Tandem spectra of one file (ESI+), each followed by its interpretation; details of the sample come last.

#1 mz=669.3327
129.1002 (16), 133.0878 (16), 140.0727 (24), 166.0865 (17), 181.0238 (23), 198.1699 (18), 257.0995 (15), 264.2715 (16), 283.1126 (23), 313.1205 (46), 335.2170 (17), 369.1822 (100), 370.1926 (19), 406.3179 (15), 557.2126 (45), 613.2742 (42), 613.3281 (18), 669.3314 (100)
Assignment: Precursor ion composition C36H42FN8O4+; no structure assigned. Observed at 8.6 min.
Peaks: 140.0727 = C4H11FNO3+ | 181.0238 = C7H5N2O4+ | 198.1699 = C9H20N5+ | 257.0995 = C8H13N6O4+ | 613.3281 = C35H42FN6O3+ loss of CN2O | 669.3314 = C36H42FN8O4+ (precursor)

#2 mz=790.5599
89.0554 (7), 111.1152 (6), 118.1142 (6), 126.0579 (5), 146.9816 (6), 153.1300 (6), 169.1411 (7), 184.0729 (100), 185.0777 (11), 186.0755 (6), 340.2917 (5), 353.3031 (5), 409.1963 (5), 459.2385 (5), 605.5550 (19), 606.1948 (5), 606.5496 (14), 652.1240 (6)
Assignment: The ion is C42H81NO10P+. Observed at 6.9 min.
Peaks: 111.1152 = C8H15+ | 353.3031 = C22H41O3+

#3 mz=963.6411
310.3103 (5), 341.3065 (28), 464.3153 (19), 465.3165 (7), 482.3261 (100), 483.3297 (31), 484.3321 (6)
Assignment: The ion is C46H97N2O14P2+. Class: Glycerophospholipids. Observed at 7.3 min.
Peaks: 310.3103 = C20H40NO+

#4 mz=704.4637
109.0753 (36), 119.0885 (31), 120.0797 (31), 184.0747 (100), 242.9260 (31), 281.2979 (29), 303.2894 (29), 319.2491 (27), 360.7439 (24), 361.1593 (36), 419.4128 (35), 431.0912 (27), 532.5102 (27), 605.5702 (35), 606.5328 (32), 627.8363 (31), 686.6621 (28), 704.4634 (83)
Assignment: [M+H]+ of PC O-32:8, C40H66NO7P (rule-based lipid annotation). Observed at 11.2 min.
Peaks: 120.0797 = C8H10N+ | 303.2894 = C18H39O3+ | 361.1593 = C27H21O+ | 704.4634 = C40H67NO7P+ (precursor)

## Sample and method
Organism listed for the study: Homo sapiens
Mass spectrometer: maXis
Preparation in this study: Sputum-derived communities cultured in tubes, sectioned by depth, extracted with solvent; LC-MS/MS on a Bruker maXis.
Material: sputum culture section
Title: 3D WinCF Tubes
